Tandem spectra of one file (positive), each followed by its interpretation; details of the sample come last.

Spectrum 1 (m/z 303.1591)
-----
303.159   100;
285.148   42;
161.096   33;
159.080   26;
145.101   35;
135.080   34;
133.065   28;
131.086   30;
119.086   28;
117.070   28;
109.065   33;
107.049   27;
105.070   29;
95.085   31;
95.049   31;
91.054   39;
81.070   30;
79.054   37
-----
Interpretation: Ion formula C18H23O4+; adduct and structure open. Confidence 0.99. RT 3.9 min.
Annotated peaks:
79.054 C6H7+
81.070 C6H9+
91.054 C7H7+
95.049 C6H7O+
95.085 C7H11+
105.070 C8H9+
107.049 C7H7O+
109.065 C7H9O+
117.070 C9H9+
119.086 C9H11+
131.086 C10H11+
133.065 C9H9O+
135.080 C9H11O+
145.101 C11H13+
159.080 C11H11O+
161.096 C11H13O+
285.148 C18H21O3+
303.159 precursor

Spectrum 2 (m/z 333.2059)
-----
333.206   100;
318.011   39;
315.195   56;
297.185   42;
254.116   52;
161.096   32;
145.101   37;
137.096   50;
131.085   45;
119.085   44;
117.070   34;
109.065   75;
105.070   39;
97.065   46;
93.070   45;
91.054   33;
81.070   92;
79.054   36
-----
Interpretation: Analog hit: norethindrone | C#CC1(O)CCC2C3CC=C4CC(=O)CCC4C3CCC21C | [M+H]+ | delta +34.0055 | +H2O2. Formula C20H28O4, [M+H]+. The link is tentative. RT 3.9 min.
Annotated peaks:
79.054 C6H7+
81.070 C6H9+
91.054 C7H7+
93.070 C7H9+
105.070 C8H9+
109.065 C7H9O+
117.070 C9H9+
119.085 C9H11+
131.085 C10H11+
145.101 C11H13+
161.096 C11H13O+
297.185 C20H25O2+
315.195 C20H27O3+
333.206 precursor

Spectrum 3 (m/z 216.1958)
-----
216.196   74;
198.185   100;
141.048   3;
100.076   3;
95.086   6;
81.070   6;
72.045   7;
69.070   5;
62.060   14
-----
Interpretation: C12H26NO2+; most likely C12H25NO2 as [M+H]+. No structure assigned. Confidence 0.91. RT 3.9 min.
Annotated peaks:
62.060 C2H8NO+
69.070 C5H9+
72.045 C3H6NO+
81.070 C6H9+
95.086 C7H11+
198.185 C12H24NO+
216.196 precursor
Chance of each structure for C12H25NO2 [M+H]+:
12% 12-Aminododecanoic acid, NCCCCCCCCCCCC(=O)O
88% none of these

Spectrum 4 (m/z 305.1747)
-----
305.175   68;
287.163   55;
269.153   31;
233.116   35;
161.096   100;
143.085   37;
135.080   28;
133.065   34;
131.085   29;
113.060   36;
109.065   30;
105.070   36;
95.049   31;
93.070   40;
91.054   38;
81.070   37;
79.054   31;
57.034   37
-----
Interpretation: Ion formula C18H25O4+; adduct and structure open. Confidence 1.00. RT 4.0 min.
Annotated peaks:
57.034 C3H5O+
79.054 C6H7+
81.070 C6H9+
91.054 C7H7+
93.070 C7H9+
95.049 C6H7O+
105.070 C8H9+
109.065 C7H9O+
113.060 C6H9O2+
131.085 C10H11+
133.065 C9H9O+
135.080 C9H11O+
143.085 C11H11+
161.096 C11H13O+
233.116 C14H17O3+
269.153 C18H21O2+
287.163 C18H23O3+
305.175 precursor

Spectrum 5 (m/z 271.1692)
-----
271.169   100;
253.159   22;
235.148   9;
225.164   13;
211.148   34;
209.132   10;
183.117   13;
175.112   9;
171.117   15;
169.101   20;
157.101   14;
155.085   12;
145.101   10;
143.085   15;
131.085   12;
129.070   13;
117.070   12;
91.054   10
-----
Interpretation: Ion formula C18H23O2+; adduct and structure open. Confidence 1.00. RT 4.0 min.
Annotated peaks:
91.054 C7H7+
117.070 C9H9+
129.070 C10H9+
131.085 C10H11+
143.085 C11H11+
145.101 C11H13+
155.085 C12H11+
157.101 C12H13+
169.101 C13H13+
171.117 C13H15+
175.112 C12H15O+
183.117 C14H15+
209.132 C16H17+
211.148 C16H19+
225.164 C17H21+
235.148 C18H19+
253.159 C18H21O+
271.169 precursor

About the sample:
Source given for the study: environmental samples
Instrument: Q Exactive
Preparation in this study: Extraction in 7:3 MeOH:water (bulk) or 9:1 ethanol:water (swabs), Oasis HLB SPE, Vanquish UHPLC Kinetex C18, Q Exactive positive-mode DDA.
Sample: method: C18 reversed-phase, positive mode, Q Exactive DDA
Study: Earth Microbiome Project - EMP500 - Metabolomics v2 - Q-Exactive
